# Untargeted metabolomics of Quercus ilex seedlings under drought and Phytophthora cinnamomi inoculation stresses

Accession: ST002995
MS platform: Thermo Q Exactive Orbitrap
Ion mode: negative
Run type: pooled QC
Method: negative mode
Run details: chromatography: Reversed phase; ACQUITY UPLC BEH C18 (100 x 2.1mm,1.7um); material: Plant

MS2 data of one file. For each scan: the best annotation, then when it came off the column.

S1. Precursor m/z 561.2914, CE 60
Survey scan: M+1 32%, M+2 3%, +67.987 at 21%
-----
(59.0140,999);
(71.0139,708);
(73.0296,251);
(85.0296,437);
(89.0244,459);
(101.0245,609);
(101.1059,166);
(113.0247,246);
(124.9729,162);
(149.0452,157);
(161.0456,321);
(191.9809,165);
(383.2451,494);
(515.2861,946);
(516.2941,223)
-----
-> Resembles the [M+HCOO]- spectrum of Linalyl beta-vicianoside (C=CC(C)(CCC=C(C)C)OC1OC(COC2OCC(O)C(O)C2O)C(O)C(O)C1O, m/z 493.2291); the precursor differs by +C5H8. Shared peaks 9, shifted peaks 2. Likely C26H44O10, observed as [M+HCOO]-. Treat the relationship as a lead only. Retention time: 564 s.
Peak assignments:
  m/z 59.0140 C2H3O2-
  m/z 71.0139 C3H3O2-
  m/z 73.0296 C3H5O2-
  m/z 85.0296 C4H5O2-
  m/z 89.0244 C3H5O3-
  m/z 101.0245 C4H5O3-
  m/z 113.0247 C5H5O3-
  m/z 149.0452 C5H9O5-
  m/z 161.0456 C6H9O5-
  m/z 383.2451 C21H35O6- (C6H10O6 lost)
  m/z 515.2861 C26H43O10- (CH2O2 lost)

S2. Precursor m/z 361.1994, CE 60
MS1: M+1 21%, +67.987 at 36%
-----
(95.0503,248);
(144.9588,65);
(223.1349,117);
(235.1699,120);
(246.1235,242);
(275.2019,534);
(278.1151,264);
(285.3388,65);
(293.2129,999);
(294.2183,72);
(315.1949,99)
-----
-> The ion is C19H30NaO5-. Another ion of the same compound would help confirm this. Estimated probability 0.93. Retention time: 582 s.
Peak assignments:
  m/z 95.0503 C6H7O-
  m/z 223.1349 C13H19O3- (C6H11NaO2 lost)
  m/z 235.1699 C15H23O2- (C4H7NaO3 lost)
  m/z 246.1235 C13H19NaO3-•
  m/z 275.2019 C18H27O2- (CH3NaO3 lost)
  m/z 293.2129 C18H29O3- (CHNaO2 lost)
  m/z 315.1949 C18H28NaO3- (CH2O2 lost)

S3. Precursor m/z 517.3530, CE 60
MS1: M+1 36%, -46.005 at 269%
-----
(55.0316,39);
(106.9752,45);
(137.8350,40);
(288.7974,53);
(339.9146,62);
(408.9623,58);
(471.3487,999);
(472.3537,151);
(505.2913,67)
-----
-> The ion is C31H49O6-. Class: Prenol lipids. Estimated probability 1.00. Retention time: 608 s.
Peak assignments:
  m/z 471.3487 C30H47O4- (CH2O2 lost)

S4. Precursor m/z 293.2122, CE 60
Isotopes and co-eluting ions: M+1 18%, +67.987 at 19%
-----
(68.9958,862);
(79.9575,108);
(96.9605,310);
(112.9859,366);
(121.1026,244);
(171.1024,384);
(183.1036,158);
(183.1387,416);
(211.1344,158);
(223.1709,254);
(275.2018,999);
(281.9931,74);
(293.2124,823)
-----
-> Ion C18H29O3-, likely [M-H]- of C18H30O3; structure open. Class: Fatty Acyls. Estimated probability 0.98. Retention time: 580 s.
Peak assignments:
  m/z 121.1026 C9H13- (C9H16O3 lost)
  m/z 171.1024 C9H15O3- (C9H14 lost)
  m/z 183.1036 C10H15O3- (C8H14 lost)
  m/z 183.1387 C11H19O2- (C7H10O lost)
  m/z 211.1344 C12H19O3- (C6H10 lost)
  m/z 223.1709 C14H23O2- (C4H6O lost)
  m/z 275.2018 C18H27O2- (H2O lost)
  m/z 293.2124 precursor

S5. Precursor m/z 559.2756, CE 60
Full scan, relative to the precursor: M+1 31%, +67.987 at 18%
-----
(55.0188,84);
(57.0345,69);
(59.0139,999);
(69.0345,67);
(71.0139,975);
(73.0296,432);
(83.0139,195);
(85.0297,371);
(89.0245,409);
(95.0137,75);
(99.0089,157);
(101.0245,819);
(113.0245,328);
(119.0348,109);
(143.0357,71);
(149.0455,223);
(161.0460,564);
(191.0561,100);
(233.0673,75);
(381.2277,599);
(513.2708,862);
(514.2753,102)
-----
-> Level 3: related to the [M+HCOO]- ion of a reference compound, CC1(C)C2CC=C(COC3OC(COC4OCC(O)(CO)C4O)C(O)C(O)C3O)C1C2, with +C5H8 (+68.0626 Da). 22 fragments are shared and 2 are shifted. Ion C27H43O12-, neutral C26H42O10. Retention time: 546 s.
Peak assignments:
  m/z 55.0188 C3H3O-
  m/z 57.0345 C3H5O-
  m/z 59.0139 C2H3O2-
  m/z 69.0345 C4H5O-
  m/z 71.0139 C3H3O2-
  m/z 73.0296 C3H5O2-
  m/z 83.0139 C4H3O2-
  m/z 85.0297 C4H5O2-
  m/z 89.0245 C3H5O3-
  m/z 95.0137 C5H3O2-
  m/z 99.0089 C4H3O3-
  m/z 101.0245 C4H5O3-
  m/z 113.0245 C5H5O3-
  m/z 119.0348 C4H7O4-
  m/z 143.0357 C6H7O4-
  m/z 149.0455 C5H9O5-
  m/z 161.0460 C6H9O5-
  m/z 191.0561 C7H11O6-
  m/z 233.0673 C9H13O7-
  m/z 381.2277 C21H33O6- (C6H10O6 lost)
  m/z 513.2708 C26H41O10- (CH2O2 lost)

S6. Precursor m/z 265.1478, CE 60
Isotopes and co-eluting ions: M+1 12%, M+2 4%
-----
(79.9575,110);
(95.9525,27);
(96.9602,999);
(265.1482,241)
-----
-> Dodecyl sulfate, CCCCCCCCCCCCOS(=O)(=O)O or a close isomer (C12H26O4S, [M-H]-). Class: Organic sulfuric acids and derivatives. Estimated probability 0.91. Retention time: 603 s.
Possible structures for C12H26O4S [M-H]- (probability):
  0.91 Dodecyl sulfate, CCCCCCCCCCCCOS(=O)(=O)O
  0.09 something else
Peak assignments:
  m/z 96.9602 HO4S- (C12H24 lost)
  m/z 265.1482 precursor

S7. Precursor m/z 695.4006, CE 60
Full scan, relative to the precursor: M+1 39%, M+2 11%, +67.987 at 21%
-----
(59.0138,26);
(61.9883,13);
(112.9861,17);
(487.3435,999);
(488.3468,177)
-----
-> Ion C37H59O12-, likely [M+HCOO]- of C36H58O10; structure open. Estimated probability 0.96. Retention time: 547 s.
Possible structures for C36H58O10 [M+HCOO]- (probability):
  0.19 Pedunculoside, CC1CCC2(C(=O)OC3OC(CO)C(O)C(O)C3O)CCC3(C)C(=CCC4C5(C)CCC(O)C(C)(CO)C5CCC43C)C2C1(C)O
  0.09 Rosamultin, CC1CCC2(C(=O)OC3OC(CO)C(O)C(O)C3O)CCC3(C)C(=CCC4C5(C)CC(O)C(O)C(C)(C)C5CCC43C)C2C1(C)O
  0.72 something else
Peak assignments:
  m/z 487.3435 C30H47O5-

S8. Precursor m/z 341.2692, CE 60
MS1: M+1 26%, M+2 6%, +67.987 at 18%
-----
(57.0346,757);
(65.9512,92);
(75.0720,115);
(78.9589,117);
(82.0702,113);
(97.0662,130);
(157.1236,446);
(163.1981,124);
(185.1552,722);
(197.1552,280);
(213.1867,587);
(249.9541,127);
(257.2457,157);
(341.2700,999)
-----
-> The ion is C20H37O4-. Estimated probability 0.90. Retention time: 557 s.
Peak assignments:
  m/z 57.0346 C3H5O-
  m/z 97.0662 C6H9O-
  m/z 157.1236 C9H17O2- (C11H20O2 lost)
  m/z 185.1552 C11H21O2- (C9H16O2 lost)
  m/z 197.1552 C12H21O2- (C8H16O2 lost)
  m/z 213.1867 C13H25O2- (C7H12O2 lost)
  m/z 341.2700 precursor

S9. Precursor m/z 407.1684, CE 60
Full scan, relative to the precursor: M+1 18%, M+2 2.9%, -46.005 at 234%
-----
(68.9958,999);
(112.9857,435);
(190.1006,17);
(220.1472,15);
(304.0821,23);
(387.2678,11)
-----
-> The ion is C19H26F3O6-. Another ion of the same compound would help confirm this. Estimated probability 0.98. Retention time: 517 s.
Peak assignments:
  m/z 68.9958 CF3-
  m/z 112.9857 C2F3O2-

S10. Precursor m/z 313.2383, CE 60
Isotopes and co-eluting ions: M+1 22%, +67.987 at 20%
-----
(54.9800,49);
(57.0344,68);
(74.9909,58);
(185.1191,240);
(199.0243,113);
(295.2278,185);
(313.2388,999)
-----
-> Ion C18H33O4-, likely [M-H]- of C18H34O4; structure open. Estimated probability 0.95. Retention time: 576 s.
Possible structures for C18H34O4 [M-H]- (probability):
  0.09 CCCCCCC1OC1C(O)CCCCCCCCC(=O)O (in silico)
  0.91 something else
Peak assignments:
  m/z 57.0344 C3H5O-
  m/z 185.1191 C10H17O3- (C8H16O lost)
  m/z 295.2278 C18H31O3- (H2O lost)
  m/z 313.2388 precursor

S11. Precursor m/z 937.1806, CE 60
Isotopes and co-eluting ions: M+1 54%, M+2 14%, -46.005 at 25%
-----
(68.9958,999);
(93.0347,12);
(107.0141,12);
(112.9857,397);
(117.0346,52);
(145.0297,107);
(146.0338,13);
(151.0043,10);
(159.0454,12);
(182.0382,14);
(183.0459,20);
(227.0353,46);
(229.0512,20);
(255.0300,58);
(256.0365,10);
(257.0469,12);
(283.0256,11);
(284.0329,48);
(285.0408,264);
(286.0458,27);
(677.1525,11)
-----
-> The ion is C45H36F3O19-. Class: Flavonoids. Another ion of the same compound would help confirm this. Estimated probability 0.95. Retention time: 525 s.
Peak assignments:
  m/z 68.9958 CF3-
  m/z 112.9857 C2F3O2-
  m/z 117.0346 C8H5O-
  m/z 145.0297 C9H5O2-
  m/z 227.0353 C13H7O4-
  m/z 285.0408 C15H9O6-

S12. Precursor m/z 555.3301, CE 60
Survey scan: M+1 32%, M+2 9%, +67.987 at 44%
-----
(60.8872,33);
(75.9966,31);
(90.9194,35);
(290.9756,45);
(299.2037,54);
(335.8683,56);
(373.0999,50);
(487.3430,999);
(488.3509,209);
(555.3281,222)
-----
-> The ion is C31H48NaO7-. Another ion of the same compound would help confirm this. Estimated probability 0.98. Retention time: 563 s.
Peak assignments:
  m/z 487.3430 C30H47O5- (CHNaO2 lost)
  m/z 488.3509 C30H48O5-•
  m/z 555.3281 precursor

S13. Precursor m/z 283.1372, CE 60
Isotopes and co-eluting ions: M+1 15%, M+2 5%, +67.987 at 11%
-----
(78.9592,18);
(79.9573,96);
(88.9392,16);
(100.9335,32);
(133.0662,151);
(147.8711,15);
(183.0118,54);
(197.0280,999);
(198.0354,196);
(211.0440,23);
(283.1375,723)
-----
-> Ion C15H23O3S-, likely [M-H]- of C15H24O3S; structure open. Class: Benzene and substituted derivatives. Estimated probability 1.00. Retention time: 565 s.
Possible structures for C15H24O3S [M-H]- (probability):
  0.17 CCCCCCC(C)(C)c1ccc(S(=O)(=O)O)cc1 (in silico)
  0.83 something else
Peak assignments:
  m/z 133.0662 C9H9O- (C6H14O2S lost)
  m/z 183.0118 C8H7O3S- (C7H16 lost)
  m/z 197.0280 C9H9O3S- (C6H14 lost)
  m/z 198.0354 C9H10O3S-•
  m/z 283.1375 precursor

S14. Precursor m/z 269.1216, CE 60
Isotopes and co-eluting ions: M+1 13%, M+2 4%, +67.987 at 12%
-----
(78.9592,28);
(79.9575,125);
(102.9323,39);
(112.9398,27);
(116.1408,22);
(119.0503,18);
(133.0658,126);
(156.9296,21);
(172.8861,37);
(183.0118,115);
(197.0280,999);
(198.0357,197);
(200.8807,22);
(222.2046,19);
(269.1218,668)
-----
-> Ion C14H21O3S-, likely [M-H]- of C14H22O3S; structure open. Class: Benzene and substituted derivatives. Estimated probability 1.00. Retention time: 548 s.
Possible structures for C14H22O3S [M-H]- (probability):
  0.19 4-(2,4,4-trimethylpentan-2-yl)benzenesulfonic acid, CC(C)(C)CC(C)(C)c1ccc(S(=O)(=O)O)cc1
  0.13 4-(2-methylheptan-2-yl)benzenesulfonic acid, CCCCCC(C)(C)c1ccc(S(=O)(=O)O)cc1
  0.68 something else
Peak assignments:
  m/z 133.0658 C9H9O- (C5H12O2S lost)
  m/z 183.0118 C8H7O3S- (C6H14 lost)
  m/z 197.0280 C9H9O3S- (C5H12 lost)
  m/z 198.0357 C9H10O3S-•
  m/z 269.1218 precursor

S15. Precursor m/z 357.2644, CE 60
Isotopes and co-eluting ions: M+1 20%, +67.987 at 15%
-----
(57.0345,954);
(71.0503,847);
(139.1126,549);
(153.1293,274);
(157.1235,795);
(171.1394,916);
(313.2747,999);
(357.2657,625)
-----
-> Ion C20H37O5-, likely [M-H]- of C20H38O5; structure open. Estimated probability 0.96. Retention time: 516 s.
Peak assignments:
  m/z 57.0345 C3H5O-
  m/z 71.0503 C4H7O-
  m/z 139.1126 C9H15O-
  m/z 153.1293 C10H17O-
  m/z 157.1235 C9H17O2-
  m/z 171.1394 C10H19O2- (C10H18O3 lost)
  m/z 313.2747 C19H37O3- (CO2 lost)
  m/z 357.2657 precursor

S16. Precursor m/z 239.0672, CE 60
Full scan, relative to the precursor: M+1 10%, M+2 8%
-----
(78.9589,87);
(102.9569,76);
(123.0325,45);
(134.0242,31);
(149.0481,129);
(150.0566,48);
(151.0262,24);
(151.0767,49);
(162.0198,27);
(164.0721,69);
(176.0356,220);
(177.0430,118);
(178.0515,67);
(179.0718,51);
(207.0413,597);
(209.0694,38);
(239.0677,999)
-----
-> Ion C10H11N2O5-, likely [M-H]- of C10H12N2O5; structure open. Class: Phenols. Estimated probability 1.00. Retention time: 554 s.
Possible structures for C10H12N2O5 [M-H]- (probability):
  0.22 Dinoterb, CC(C)(C)c1cc([N+](=O)[O-])cc([N+](=O)[O-])c1O
  0.04 4-tert-butyl-2,6-dinitrophenol, CC(C)(C)c1cc([N+](=O)[O-])c(O)c([N+](=O)[O-])c1
  0.74 something else
Peak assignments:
  m/z 134.0242 C7H4NO2- (C3H7NO3 lost)
  m/z 149.0481 C8H7NO2-•
  m/z 150.0566 C8H8NO2- (C2H3NO3 lost)
  m/z 151.0767 C9H11O2- (CN2O3 lost)
  m/z 164.0721 C9H10NO2- (CHNO3 lost)
  m/z 176.0356 C9H6NO3- (CH5NO2 lost)
  m/z 177.0430 C9H7NO3-•
  m/z 178.0515 C9H8NO3- (CH3NO2 lost)
  m/z 207.0413 C9H7N2O4- (CH4O lost)
  m/z 239.0677 precursor

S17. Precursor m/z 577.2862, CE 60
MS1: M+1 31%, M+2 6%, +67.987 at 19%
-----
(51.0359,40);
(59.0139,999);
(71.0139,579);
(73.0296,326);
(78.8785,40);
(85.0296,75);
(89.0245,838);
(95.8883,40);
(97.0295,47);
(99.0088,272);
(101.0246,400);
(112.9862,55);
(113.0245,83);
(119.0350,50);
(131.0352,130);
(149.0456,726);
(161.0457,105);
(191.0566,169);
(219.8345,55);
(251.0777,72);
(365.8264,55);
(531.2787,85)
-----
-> The ion is C27H45O13-. Estimated probability 1.00. Retention time: 527 s.
Peak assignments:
  m/z 59.0139 C2H3O2-
  m/z 71.0139 C3H3O2-
  m/z 73.0296 C3H5O2-
  m/z 85.0296 C4H5O2-
  m/z 89.0245 C3H5O3-
  m/z 97.0295 C5H5O2-
  m/z 99.0088 C4H3O3-
  m/z 101.0246 C4H5O3-
  m/z 113.0245 C5H5O3-
  m/z 119.0350 C4H7O4-
  m/z 131.0352 C5H7O4-
  m/z 149.0456 C5H9O5-
  m/z 161.0457 C6H9O5-
  m/z 191.0566 C7H11O6-
  m/z 251.0777 C9H15O8-

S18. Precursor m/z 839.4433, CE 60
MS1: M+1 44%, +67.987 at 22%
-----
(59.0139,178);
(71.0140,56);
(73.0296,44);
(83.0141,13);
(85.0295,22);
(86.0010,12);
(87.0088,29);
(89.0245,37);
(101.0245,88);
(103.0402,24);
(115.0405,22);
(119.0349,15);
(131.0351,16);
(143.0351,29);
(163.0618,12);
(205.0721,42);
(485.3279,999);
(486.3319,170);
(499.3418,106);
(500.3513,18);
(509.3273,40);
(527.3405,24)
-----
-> Ion C43H67O16-, likely [M+HCOO]- of C42H66O14; structure open. Class: Prenol lipids. Estimated probability 0.94. Retention time: 535 s.
Possible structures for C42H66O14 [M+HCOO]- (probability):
  0.13 CC1OC(OC2C(OC(=O)C34CCC(C)(C)C(O)C3C3=CCC5C6(C)CC(O)C(=O)C(C)(C)C6CCC5(C)C3(C)CC4)OC(CO)C(O)C2O)C(O)C(O)C1O (in silico)
  0.12 CC1OC(OC2C(CO)OC(OC(=O)C34CCC(C)(C)C(O)C3C3=CCC5C6(C)CC(O)C(=O)C(C)(C)C6CCC5(C)C3(C)CC4)C(O)C2O)C(O)C(O)C1O
  0.75 something else
Peak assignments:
  m/z 59.0139 C2H3O2-
  m/z 71.0140 C3H3O2-
  m/z 73.0296 C3H5O2-
  m/z 101.0245 C4H5O3-
  m/z 205.0721 C8H13O6-
  m/z 485.3279 C30H45O5-

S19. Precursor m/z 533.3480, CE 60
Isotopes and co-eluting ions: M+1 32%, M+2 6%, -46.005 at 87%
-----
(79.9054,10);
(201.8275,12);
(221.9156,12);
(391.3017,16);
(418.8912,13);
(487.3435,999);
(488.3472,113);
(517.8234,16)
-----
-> The ion is C31H49O7-. Class: Prenol lipids. Estimated probability 0.99. Retention time: 562 s.
Peak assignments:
  m/z 487.3435 C30H47O5- (CH2O2 lost)

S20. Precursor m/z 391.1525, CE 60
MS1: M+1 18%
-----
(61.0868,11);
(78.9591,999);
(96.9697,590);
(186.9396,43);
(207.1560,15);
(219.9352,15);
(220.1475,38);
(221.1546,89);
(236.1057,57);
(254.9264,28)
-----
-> Formula only (level 4): C17H29O8P, [M-H]-. Retention time: 518 s.
Peak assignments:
  m/z 78.9591 O3P-
  m/z 96.9697 H2O4P-
  m/z 221.1546 C14H21O2- (C3H7O6P lost)
